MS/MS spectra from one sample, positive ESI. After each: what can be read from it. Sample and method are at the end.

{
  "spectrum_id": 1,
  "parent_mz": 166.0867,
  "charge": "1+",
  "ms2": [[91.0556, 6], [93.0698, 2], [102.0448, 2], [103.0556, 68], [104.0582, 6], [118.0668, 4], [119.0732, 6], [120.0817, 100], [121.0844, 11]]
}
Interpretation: Neutral formula C9H11NO2 ([M+H]+); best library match Phenylalanine, SMILES NC(Cc1ccccc1)C(=O)O. Class: Organic acids and derivatives / Carboxylic acids and derivatives. RT 0.6 min.
Peak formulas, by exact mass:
91.0556: C7H7+ benzyl/tropylium
93.0698: C7H9+ loss of C2H3NO2
103.0556: C8H7+ loss of CH5NO2
118.0668: C8H8N+ loss of CH4O2
120.0817: C8H10N+ phenylalanine immonium

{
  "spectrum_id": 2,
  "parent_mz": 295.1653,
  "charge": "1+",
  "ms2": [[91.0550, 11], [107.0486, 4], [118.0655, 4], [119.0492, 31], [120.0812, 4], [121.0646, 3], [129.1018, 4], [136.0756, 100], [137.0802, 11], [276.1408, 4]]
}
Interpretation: Level 3: C15H22N2O4 | [M+H]+ | H-Tyr-Leu-OH or isomer | CC(C)CC(NC(=O)C(N)Cc1ccc(O)cc1)C(=O)O Alternative with the same formula: H-Tyr-Ile-OH (CCC(C)C(NC(=O)C(N)Cc1ccc(O)cc1)C(=O)O). RT 2.4 min.
Peak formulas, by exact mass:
91.0550: C7H7+
119.0492: C8H7O+
121.0646: C8H9O+
136.0756: C8H10NO+

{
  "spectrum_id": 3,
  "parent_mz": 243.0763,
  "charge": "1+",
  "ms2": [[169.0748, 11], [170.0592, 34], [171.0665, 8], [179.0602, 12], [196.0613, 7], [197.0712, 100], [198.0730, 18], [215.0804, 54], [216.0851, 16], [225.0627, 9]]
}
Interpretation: C13H11N2O3+; most likely C13H10N2O3 as [M+H]+. No structure assigned. Confidence 0.96. RT 2.7 min.
Peak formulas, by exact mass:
170.0592: C11H8NO+ loss of C2H3NO2
179.0602: C12H7N2+ loss of CH2O2 + H2O
197.0712: C12H9N2O+ loss of CH2O2
215.0804: C12H11N2O2+ loss of CO
Structure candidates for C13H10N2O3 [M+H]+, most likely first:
Cc1nc(C(=O)O)cc2c1[nH]c1ccc(O)cc12 (in silico) (8%)
5-(6-hydroxy-1H-indol-3-yl)-1H-pyrrole-2-carboxylic acid, O=C(O)c1ccc(-c2c[nH]c3cc(O)ccc23)[nH]1 (4%)
Cc1nc(C(=O)O)cc2c1[nH]c1cc(O)ccc12 (in silico) (3%)
5-(4-hydroxy-1H-indol-3-yl)-1H-pyrrole-2-carboxylic acid, O=C(O)c1ccc(-c2c[nH]c3cccc(O)c23)[nH]1 (3%)
other (82%)

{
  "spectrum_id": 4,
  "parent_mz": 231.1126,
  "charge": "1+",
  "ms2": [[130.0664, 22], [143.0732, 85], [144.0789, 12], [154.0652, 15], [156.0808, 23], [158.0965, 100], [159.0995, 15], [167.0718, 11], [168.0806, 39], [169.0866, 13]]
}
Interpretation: Level 2: Tetrahydroharman-3-carboxylic acid | C13H14N2O2 | [M+H]+ | CC1NC(C(=O)O)Cc2c1[nH]c1ccccc21. Class: Harmala alkaloids. RT 2.7 min.
Peak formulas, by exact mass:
130.0664: C9H8N+ indolylmethyl (quinolinium)
154.0652: C11H8N+ loss of C2H7NO2
156.0808: C11H10N+ loss of C2H5NO2
158.0965: C11H12N+ loss of C2H3NO2
168.0806: C12H10N+ loss of CH5NO2

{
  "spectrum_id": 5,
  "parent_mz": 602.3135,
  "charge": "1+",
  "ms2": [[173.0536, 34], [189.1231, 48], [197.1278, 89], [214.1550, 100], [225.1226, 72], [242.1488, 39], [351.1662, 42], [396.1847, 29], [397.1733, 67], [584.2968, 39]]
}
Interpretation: C25H44N7O10+; most likely C25H43N7O10 as [M+H]+. No structure assigned. Class: Carboxylic acids and derivatives. Confidence 0.96. RT 3.0 min.
Peak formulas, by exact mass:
189.1231: C8H17N2O3+
197.1278: C10H17N2O2+
214.1550: C10H20N3O2+

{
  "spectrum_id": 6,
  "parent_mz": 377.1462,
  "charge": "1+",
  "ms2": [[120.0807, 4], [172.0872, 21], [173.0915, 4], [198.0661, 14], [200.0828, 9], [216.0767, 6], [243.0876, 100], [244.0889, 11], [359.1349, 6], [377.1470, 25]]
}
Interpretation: [M+H]+ of C17H20N4O6: Riboflavin, Cc1cc2nc3c(=O)[nH]c(=O)nc-3n(CC(O)C(O)C(O)CO)c2cc1C. Class: Pteridines and derivatives. Confidence 0.92. RT 3.2 min.
Peak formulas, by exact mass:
172.0872: C10H10N3+
198.0661: C11H8N3O+
200.0828: C11H10N3O+
216.0767: C11H10N3O2+
359.1349: C17H19N4O5+ loss of H2O
377.1470: C17H21N4O6+ (precursor)
Structure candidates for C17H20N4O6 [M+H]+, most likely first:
Riboflavin, Cc1cc2nc3c(=O)[nH]c(=O)nc-3n(CC(O)C(O)C(O)CO)c2cc1C (92%)
other (8%)

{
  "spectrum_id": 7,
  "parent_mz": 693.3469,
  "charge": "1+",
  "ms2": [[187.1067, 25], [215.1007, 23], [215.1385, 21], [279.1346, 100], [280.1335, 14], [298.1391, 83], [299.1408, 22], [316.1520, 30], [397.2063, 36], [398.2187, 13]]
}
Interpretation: C32H49N6O11+; most likely C32H48N6O11 as [M+H]+. No structure assigned. Class: Polypeptides. Confidence 0.93. RT 3.9 min.
Peak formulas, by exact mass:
215.1007: C4H15N4O6+
215.1385: C10H19N2O3+
280.1335: C18H18NO2+
316.1520: C13H22N3O6+
Structure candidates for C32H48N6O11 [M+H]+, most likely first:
CC(C)C(NC(=O)C(N)CC(=O)O)C(=O)NC(C(=O)NC(C(=O)N1CCCC1C(=O)NC(Cc1ccc(O)cc1)C(=O)O)C(C)C)C(C)O (in silico) (20%)
other (80%)

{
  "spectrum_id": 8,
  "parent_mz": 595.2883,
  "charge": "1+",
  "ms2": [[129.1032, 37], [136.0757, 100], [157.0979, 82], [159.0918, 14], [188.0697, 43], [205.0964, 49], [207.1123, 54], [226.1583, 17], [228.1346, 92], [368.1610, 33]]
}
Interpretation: C30H39N6O7+; most likely C30H38N6O7 as [M+H]+. No structure assigned. Class: Polypeptides. Confidence 0.97. RT 4.3 min.
Peak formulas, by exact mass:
129.1032: C6H13N2O+
136.0757: C8H10NO+
157.0979: C7H13N2O2+
159.0918: C10H11N2+
207.1123: C11H15N2O2+
226.1583: C16H20N+
228.1346: C10H18N3O3+
368.1610: C20H22N3O4+

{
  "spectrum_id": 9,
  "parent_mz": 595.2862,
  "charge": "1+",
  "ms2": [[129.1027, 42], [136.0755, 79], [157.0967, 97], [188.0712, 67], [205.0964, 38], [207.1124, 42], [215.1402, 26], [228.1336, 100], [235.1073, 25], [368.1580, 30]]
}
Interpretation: C30H39N6O7+; most likely C30H38N6O7 as [M+H]+. No structure assigned. Class: Polypeptides. Confidence 0.93. RT 4.3 min.
Peak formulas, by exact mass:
129.1027: C6H13N2O+
136.0755: C8H10NO+
157.0967: C7H13N2O2+
188.0712: C11H10NO2+
207.1124: C11H15N2O2+
215.1402: C10H19N2O3+
228.1336: C10H18N3O3+
235.1073: C12H15N2O3+

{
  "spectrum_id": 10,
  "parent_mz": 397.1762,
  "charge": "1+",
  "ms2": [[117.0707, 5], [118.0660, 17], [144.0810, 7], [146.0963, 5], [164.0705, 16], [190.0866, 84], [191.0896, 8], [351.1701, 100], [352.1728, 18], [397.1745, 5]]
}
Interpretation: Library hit: Benazeprilat; C22H24N2O5; [M+H]+; O=C(O)CN1C(=O)C(NC(CCc2ccccc2)C(=O)O)CCc2ccccc21. RT 4.4 min.
Peak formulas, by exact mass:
117.0707: C9H9+
118.0660: C8H8N+
144.0810: C10H10N+
146.0963: C10H12N+
164.0705: C9H10NO2+
190.0866: C11H12NO2+
351.1701: C21H23N2O3+ loss of CH2O2
397.1745: C22H25N2O5+ (precursor)

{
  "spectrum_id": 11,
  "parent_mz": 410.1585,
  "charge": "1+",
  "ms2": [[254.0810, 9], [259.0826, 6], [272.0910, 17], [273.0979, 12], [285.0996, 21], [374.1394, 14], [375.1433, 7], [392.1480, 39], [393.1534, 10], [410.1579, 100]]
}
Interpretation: C23H24NO6+; most likely C23H23NO6 as [M+H]+. No structure assigned. Confidence 0.93. RT 4.4 min.
Peak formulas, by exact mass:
254.0810: C15H12NO3+
272.0910: C15H14NO4+
374.1394: C23H20NO4+ loss of 2 H2O
392.1480: C23H22NO5+ loss of H2O
410.1579: C23H24NO6+ (precursor)

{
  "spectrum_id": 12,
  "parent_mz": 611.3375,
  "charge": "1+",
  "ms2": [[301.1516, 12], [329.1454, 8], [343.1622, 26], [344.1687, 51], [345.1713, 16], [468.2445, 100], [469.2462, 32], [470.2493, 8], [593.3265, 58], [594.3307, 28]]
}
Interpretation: C33H47N4O7+; most likely C33H46N4O7 as [M+H]+. No structure assigned. Class: Tetrapyrroles and derivatives. Confidence 0.94. RT 5.1 min.
Peak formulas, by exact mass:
301.1516: C12H21N4O5+
329.1454: C13H21N4O6+
343.1622: C14H23N4O6+
344.1687: C16H26NO7+

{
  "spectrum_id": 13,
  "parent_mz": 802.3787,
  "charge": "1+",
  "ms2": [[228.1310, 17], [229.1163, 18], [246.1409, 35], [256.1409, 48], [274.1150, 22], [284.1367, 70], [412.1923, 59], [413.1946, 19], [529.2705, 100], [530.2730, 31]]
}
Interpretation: C40H52N9O9+; most likely C40H51N9O9 as [M+H]+. No structure assigned. Class: Carboxylic acids and derivatives. Confidence 0.92. RT 5.3 min.
Structure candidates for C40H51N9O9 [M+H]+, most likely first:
CC(C)C(NC(=O)C(CCC(N)=O)NC(=O)C(Cc1c[nH]c2ccccc12)NC(=O)C1CCCN1C(=O)C(Cc1c[nH]c2ccccc12)NC(=O)C(N)CO)C(=O)O (in silico) (18%)
other (82%)

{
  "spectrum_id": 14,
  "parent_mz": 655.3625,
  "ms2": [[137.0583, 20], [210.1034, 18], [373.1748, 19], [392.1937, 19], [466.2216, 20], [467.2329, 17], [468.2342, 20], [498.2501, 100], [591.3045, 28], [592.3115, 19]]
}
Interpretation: Not annotated. RT 5.5 min.

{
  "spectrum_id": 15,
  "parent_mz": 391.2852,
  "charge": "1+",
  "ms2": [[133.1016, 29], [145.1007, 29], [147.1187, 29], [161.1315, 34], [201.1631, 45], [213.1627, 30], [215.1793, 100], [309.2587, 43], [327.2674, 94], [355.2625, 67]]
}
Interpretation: C24H38O4, seen as [M+H]+. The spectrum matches 12-Ketolithocholic acid, C1CC(C(C)CCC(=O)O)C2(C)C(=O)CC3C(CCC4CC(O)CCC43C)C12 (MSI level 2). Compound class: Lipids and lipid-like molecules / Steroids and steroid derivatives. RT 7.4 min.
Peak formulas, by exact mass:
133.1016: C10H13+
145.1007: C11H13+
161.1315: C12H17+
201.1631: C15H21+
213.1627: C16H21+
215.1793: C16H23+
309.2587: C23H33+ loss of CH6O4
327.2674: C23H35O+ loss of CH2O2 + H2O
355.2625: C24H35O2+ loss of 2 H2O

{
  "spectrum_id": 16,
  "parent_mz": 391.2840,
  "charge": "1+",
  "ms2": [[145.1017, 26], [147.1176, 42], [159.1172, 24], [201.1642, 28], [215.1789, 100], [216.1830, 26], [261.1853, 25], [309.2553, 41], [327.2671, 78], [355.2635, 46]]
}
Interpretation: Neutral formula C24H38O4 ([M+H]+); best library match 12-Ketolithocholic acid, SMILES CC(CCC(=O)O)C1CCC2C3CCC4CC(O)CCC4(C)C3CC(=O)C12C. RT 7.4 min.
Peak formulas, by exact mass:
145.1017: C11H13+
147.1176: C11H15+
159.1172: C12H15+
201.1642: C15H21+
215.1789: C16H23+
261.1853: C17H25O2+
327.2671: C23H35O+ loss of CH2O2 + H2O
355.2635: C24H35O2+ loss of 2 H2O

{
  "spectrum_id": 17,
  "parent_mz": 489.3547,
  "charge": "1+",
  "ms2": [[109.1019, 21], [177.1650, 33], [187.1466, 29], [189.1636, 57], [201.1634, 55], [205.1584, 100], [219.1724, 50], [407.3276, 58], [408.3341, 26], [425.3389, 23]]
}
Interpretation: [M+H]+ of C30H48O5: euscaphic acid, CC1CCC2(C(=O)O)CCC3(C)C(=CCC4C5(C)CC(O)C(O)C(C)(C)C5CCC43C)C2C1(C)O, or an isomer much like it. Class: Prenol lipids. Confidence 0.91. RT 7.5 min.
Peak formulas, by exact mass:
109.1019: C8H13+
177.1650: C13H21+
189.1636: C14H21+
201.1634: C15H21+
205.1584: C14H21O+
425.3389: C29H45O2+ loss of CH2O2 + H2O
Structure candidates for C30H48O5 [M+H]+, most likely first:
euscaphic acid, CC1CCC2(C(=O)O)CCC3(C)C(=CCC4C5(C)CC(O)C(O)C(C)(C)C5CCC43C)C2C1(C)O (48%)
arjunic acid, CC1(C)CCC2(C(=O)O)CCC3(C)C(=CCC4C5(C)CC(O)C(O)C(C)(C)C5CCC43C)C2C1O (7%)
CC(C(=O)O)C1(O)CCC2C3=CCC4C5(C)CC(O)C(O)C(C)(C)C5CCC4(C)C3(C)CCC21C (4%)
CC1(C)CCC2(C(=O)O)CCC3(C)C(=CCC4C5(C)CC(O)C(O)C(C)(C)C5CCC43C)C2(O)C1 (4%)
other (37%)

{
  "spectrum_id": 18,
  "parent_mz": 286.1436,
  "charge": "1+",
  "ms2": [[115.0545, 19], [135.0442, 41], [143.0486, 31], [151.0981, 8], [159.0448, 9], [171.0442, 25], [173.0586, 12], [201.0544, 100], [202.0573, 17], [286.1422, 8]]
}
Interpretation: Level 3: C17H19NO3 | [M+H]+ | Piperine or isomer | O=C(C=CC=Cc1ccc2c(c1)OCO2)N1CCCCC1. Compound class: Alkaloids and derivatives. RT 7.6 min.
Peak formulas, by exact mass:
115.0545: C9H7+
135.0442: C8H7O2+
143.0486: C10H7O+
159.0448: C10H7O2+
171.0442: C11H7O2+
173.0586: C11H9O2+
201.0544: C12H9O3+ loss of C5H11N
286.1422: C17H20NO3+ (precursor)

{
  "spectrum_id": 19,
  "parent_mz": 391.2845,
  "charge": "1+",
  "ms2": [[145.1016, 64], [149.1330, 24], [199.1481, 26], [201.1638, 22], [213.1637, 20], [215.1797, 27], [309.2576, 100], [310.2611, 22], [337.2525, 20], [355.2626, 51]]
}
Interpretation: [M+H]+ of 12-Ketolithocholic acid (C24H38O4); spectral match. CC(CCC(=O)O)C1CCC2C3CCC4CC(O)CCC4(C)C3CC(=O)C12C. RT 7.9 min.
Peak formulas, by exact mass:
145.1016: C11H13+
149.1330: C11H17+
199.1481: C15H19+
201.1638: C15H21+
213.1637: C16H21+
215.1797: C16H23+
309.2576: C23H33+ loss of CH6O4
337.2525: C24H33O+ loss of 3 H2O
355.2626: C24H35O2+ loss of 2 H2O

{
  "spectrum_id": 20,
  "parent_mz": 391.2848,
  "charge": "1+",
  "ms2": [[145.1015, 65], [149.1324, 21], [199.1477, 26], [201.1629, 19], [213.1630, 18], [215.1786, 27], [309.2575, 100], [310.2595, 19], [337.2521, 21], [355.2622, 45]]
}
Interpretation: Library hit: 12-Ketolithocholic acid; C24H38O4; [M+H]+; CC(CCC(=O)O)C1CCC2C3CCC4CC(O)CCC4(C)C3CC(=O)C12C. Class: Lipids and lipid-like molecules > Steroids and steroid derivatives. RT 7.9 min.
Peak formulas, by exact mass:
145.1015: C11H13+
149.1324: C11H17+
199.1477: C15H19+
201.1629: C15H21+
213.1630: C16H21+
215.1786: C16H23+
309.2575: C23H33+ loss of CH6O4
337.2521: C24H33O+ loss of 3 H2O
355.2622: C24H35O2+ loss of 2 H2O

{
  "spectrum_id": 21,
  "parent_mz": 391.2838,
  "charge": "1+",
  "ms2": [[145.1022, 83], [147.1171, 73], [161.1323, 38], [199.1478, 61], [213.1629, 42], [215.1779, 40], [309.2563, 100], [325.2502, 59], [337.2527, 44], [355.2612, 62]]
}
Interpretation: Level 3: C24H38O4 | [M+H]+ | 12-Ketolithocholic acid or isomer | CC(CCC(=O)O)C1CCC2C3CCC4CC(O)CCC4(C)C3CC(=O)C12C Could also be CC(C=CC(=O)O)C1CCC2C3CCC4CC(O)CCC4(C)C3CC(O)C12C. RT 8.1 min.
Peak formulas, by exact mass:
145.1022: C11H13+
147.1171: C11H15+
161.1323: C12H17+
199.1478: C15H19+
213.1629: C16H21+
215.1779: C16H23+
309.2563: C23H33+ loss of CH6O4
337.2527: C24H33O+ loss of 3 H2O
355.2612: C24H35O2+ loss of 2 H2O

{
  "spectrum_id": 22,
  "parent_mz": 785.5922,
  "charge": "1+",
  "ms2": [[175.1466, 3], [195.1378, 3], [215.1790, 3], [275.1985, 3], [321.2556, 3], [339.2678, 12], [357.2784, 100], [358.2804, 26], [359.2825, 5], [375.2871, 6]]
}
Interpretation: Ion formula C48H81O8+; adduct and structure open. Class: Steroids and steroid derivatives. Confidence 1.00. RT 8.4 min.
Peak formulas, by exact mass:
339.2678: C24H35O+
357.2784: C24H37O2+
375.2871: C24H39O3+
Structure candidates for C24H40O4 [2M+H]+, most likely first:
ChenoDeoxyCholic acid, CC(CCC(=O)O)C1CCC2C3C(O)CC4CC(O)CCC4(C)C3CCC12C (30%)
Hyodeoxycholic acid, CC(CCC(=O)O)C1CCC2C3CC(O)C4CC(O)CCC4(C)C3CCC12C (6%)
other (64%)

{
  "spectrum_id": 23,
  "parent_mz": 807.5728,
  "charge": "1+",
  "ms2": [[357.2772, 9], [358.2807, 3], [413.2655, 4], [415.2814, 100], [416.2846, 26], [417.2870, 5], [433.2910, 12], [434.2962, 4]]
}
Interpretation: Ion formula C48H80NaO8+; adduct and structure open. Class: Steroids and steroid derivatives. Confidence 0.97. RT 8.4 min.
Peak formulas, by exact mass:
415.2814: C24H40NaO4+

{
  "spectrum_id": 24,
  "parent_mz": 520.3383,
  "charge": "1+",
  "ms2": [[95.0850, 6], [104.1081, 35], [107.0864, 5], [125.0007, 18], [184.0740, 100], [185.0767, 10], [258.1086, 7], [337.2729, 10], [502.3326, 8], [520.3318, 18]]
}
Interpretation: [M+H]+ of LPC 18:2, C26H50NO7P (rule-based lipid annotation). RT 8.9 min.
Peak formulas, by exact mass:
95.0850: C7H11+
104.1081: C5H14NO+
107.0864: C8H11+
125.0007: C2H6O4P+
184.0740: C5H15NO4P+
258.1086: C8H21NO6P+
337.2729: C21H37O3+
502.3326: C26H49NO6P+ loss of H2O

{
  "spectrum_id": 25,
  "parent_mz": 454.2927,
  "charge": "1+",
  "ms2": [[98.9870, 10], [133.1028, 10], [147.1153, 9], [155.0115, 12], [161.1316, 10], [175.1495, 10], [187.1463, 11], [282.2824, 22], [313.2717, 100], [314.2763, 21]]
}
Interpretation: Lipid: LPE 16:0 (C21H44NO7P, [M+H]+). RT 9.1 min.
Peak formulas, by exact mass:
133.1028: C10H13+
155.0115: C3H8O5P+
161.1316: C12H17+
175.1495: C13H19+
313.2717: C19H37O3+

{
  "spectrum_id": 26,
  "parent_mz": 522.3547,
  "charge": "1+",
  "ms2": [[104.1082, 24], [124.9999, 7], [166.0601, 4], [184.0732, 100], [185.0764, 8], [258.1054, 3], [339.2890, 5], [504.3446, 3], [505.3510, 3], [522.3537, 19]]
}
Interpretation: LPC 18:1, C26H52NO7P, [M+H]+; lysophosphatidylcholine by its class-specific fragments. RT 9.4 min.
Peak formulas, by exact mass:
104.1082: C5H14NO+
124.9999: C2H6O4P+
184.0732: C5H15NO4P+
339.2890: C21H39O3+
522.3537: C26H53NO7P+ (precursor)

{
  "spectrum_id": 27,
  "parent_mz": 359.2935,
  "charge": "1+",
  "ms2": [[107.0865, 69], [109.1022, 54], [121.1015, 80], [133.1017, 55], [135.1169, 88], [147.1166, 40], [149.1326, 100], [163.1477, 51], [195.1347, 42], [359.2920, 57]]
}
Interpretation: [M+H-H2O]+, C24H40O3, CC(CCC(=O)O)C1CCC2C3CCC4CC(O)CCC4(C)C3CCC12C, Lithocholic acid [level 2]. (Lipids and lipid-like molecules / Steroids and steroid derivatives). RT 9.8 min.
Peak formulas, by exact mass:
107.0865: C8H11+
109.1022: C8H13+
121.1015: C9H13+
133.1017: C10H13+
135.1169: C10H15+
147.1166: C11H15+
149.1326: C11H17+
163.1477: C12H19+
359.2920: C24H39O2+ (precursor)

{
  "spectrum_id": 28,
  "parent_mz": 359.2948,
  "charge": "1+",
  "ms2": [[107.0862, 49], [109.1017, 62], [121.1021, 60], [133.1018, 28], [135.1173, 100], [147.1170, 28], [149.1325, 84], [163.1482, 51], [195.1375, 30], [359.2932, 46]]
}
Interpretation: Ion formula C24H39O2+; adduct and structure open. Class: Steroids and steroid derivatives. Confidence 1.00. RT 10.0 min.
Peak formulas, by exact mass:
107.0862: C8H11+
109.1017: C8H13+
121.1021: C9H13+
133.1018: C10H13+
135.1173: C10H15+
147.1170: C11H15+
149.1325: C11H17+
163.1482: C12H19+
195.1375: C12H19O2+
359.2932: C24H39O2+ (precursor)

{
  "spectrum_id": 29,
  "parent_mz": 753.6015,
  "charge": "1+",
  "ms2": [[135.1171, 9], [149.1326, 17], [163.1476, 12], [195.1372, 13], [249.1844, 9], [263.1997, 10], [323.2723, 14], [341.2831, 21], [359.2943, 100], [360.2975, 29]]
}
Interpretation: Ion formula C48H81O6+; adduct and structure open. Class: Steroids and steroid derivatives. Confidence 1.00. RT 10.0 min.
Peak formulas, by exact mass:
135.1171: C10H15+
149.1326: C11H17+
163.1476: C12H19+
195.1372: C12H19O2+
249.1844: C16H25O2+
263.1997: C17H27O2+
323.2723: C24H35+
341.2831: C24H37O+
359.2943: C24H39O2+

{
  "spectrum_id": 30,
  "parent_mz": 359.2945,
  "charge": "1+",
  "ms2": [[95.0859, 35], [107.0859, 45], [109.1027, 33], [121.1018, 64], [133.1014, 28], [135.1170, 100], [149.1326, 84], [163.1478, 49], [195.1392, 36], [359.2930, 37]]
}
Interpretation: Ion formula C24H39O2+; adduct and structure open. Class: Steroids and steroid derivatives. May be an in-source fragment. Confidence 1.00. RT 10.0 min.
Peak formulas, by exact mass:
95.0859: C7H11+
107.0859: C8H11+
109.1027: C8H13+
121.1018: C9H13+
133.1014: C10H13+
135.1170: C10H15+
149.1326: C11H17+
163.1478: C12H19+
195.1392: C12H19O2+
359.2930: C24H39O2+ (precursor)

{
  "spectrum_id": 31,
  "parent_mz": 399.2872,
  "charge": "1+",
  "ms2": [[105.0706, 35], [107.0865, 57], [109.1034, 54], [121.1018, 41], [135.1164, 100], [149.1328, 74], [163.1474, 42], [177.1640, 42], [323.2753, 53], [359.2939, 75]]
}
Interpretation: [M+Na]+, C24H40O3, CC(CCC(=O)O)C1CCC2C3CCC4CC(O)CCC4(C)C3CCC12C, Lithocholic acid [level 2]. (Lipids and lipid-like molecules / Steroids and steroid derivatives). RT 10.0 min.
Peak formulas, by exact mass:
107.0865: C8H11+
121.1018: C9H13+
135.1164: C10H15+
149.1328: C11H17+
177.1640: C13H21+
323.2753: C24H35+ loss of H5NaO3

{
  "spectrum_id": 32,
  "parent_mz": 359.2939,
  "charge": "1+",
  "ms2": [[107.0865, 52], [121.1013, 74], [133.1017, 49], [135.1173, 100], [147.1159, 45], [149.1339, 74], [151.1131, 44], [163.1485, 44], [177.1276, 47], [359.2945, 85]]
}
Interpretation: Ion formula C24H39O2+; adduct and structure open. Class: Steroids and steroid derivatives. Confidence 1.00. RT 10.3 min.
Peak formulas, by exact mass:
107.0865: C8H11+
121.1013: C9H13+
133.1017: C10H13+
135.1173: C10H15+
147.1159: C11H15+
149.1339: C11H17+
151.1131: C10H15O+
163.1485: C12H19+
177.1276: C12H17O+
359.2945: C24H39O2+ (precursor)

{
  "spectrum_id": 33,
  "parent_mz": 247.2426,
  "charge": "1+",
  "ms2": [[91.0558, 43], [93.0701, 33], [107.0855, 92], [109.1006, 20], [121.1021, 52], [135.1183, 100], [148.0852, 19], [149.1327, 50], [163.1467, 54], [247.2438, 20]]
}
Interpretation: Ion formula C18H31+; adduct and structure open. Confidence 1.00. RT 10.3 min.
Peak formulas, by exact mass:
91.0558: C7H7+
93.0701: C7H9+
107.0855: C8H11+
109.1006: C8H13+
121.1021: C9H13+
135.1183: C10H15+
149.1327: C11H17+ loss of C7H14
247.2438: C18H31+ (precursor)

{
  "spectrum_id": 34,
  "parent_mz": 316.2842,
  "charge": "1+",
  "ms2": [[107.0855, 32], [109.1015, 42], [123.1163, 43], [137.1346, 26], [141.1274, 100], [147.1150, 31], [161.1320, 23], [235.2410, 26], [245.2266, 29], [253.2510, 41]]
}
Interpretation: C18H38NO3+; most likely C18H34O3 as [M+NH4]+. No structure assigned. Class: Fatty Acyls. Confidence 0.96. RT 10.8 min.
Peak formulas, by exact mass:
107.0855: C8H11+
109.1015: C8H13+
123.1163: C9H15+
141.1274: C9H17O+
161.1320: C12H17+
235.2410: C17H31+ loss of CH7NO3
245.2266: C18H29+ loss of H9NO3
253.2510: C17H33O+ loss of CH5NO2
Structure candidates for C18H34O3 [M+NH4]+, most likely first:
10-Oxooctadecanoic acid, CCCCCCCCC(=O)CCCCCCCCC(=O)O (48%)
9-Oxooctadecanoic acid, CCCCCCCCCC(=O)CCCCCCCC(=O)O (3%)
other (49%)

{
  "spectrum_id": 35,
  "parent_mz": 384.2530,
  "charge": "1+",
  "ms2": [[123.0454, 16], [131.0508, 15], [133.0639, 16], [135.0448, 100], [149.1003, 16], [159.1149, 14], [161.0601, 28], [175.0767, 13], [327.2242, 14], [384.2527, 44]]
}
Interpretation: Ion formula C24H34NO3+; adduct and structure open. Class: Benzodioxoles. Confidence 0.98. RT 11.0 min.
Peak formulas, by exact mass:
123.0454: C7H7O2+
131.0508: C9H7O+
133.0639: C9H9O+
135.0448: C8H7O2+
161.0601: C10H9O2+
175.0767: C11H11O2+
384.2527: C24H34NO3+ (precursor)

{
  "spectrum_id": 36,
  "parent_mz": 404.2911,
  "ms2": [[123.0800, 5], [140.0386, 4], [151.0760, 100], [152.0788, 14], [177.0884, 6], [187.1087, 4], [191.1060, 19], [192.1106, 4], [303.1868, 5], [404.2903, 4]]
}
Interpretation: Unassigned. RT 11.2 min.

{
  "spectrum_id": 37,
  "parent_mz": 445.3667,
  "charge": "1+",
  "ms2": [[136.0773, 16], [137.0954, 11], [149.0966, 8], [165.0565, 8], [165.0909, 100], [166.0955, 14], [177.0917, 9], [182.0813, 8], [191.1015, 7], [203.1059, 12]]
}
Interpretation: Ion formula C29H49O3+; adduct and structure open. Class: Prenol lipids. Confidence 0.99. RT 11.3 min.
Peak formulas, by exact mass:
137.0954: C9H13O+
149.0966: C10H13O+
165.0909: C10H13O2+
177.0917: C11H13O2+
203.1059: C13H15O2+
Structure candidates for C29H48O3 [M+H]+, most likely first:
Cc1c(C)c2c(c(C)c1O)CC(=O)C(C)(CCCC(C)CCCC(C)CCCC(C)C)O2 (21%)
Cc1c(C)c2c(c(C)c1O)CCC(C=O)(CCCC(C)CCCC(C)CCCC(C)C)O2 (in silico) (3%)
other (76%)

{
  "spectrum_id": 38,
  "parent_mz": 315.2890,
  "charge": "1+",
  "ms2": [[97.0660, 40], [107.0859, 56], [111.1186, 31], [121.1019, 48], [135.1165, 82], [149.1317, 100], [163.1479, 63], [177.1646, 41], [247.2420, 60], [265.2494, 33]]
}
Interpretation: C19H39O3+; most likely C19H38O3 as [M+H]+. No structure assigned. Class: Fatty Acyls. Confidence 0.96. RT 12.0 min.
Peak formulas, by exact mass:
97.0660: C6H9O+
107.0859: C8H11+
121.1019: C9H13+
135.1165: C10H15+
149.1317: C11H17+
163.1479: C12H19+
247.2420: C18H31+ loss of CH8O3

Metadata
Species: Homo sapiens
MS platform: maXis
Study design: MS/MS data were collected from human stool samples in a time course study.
Material: stool
Method: maXis instrument, MS/MS
Data set: Human Stool Study from Human Stool
Tags: Human, Time Course, Stool
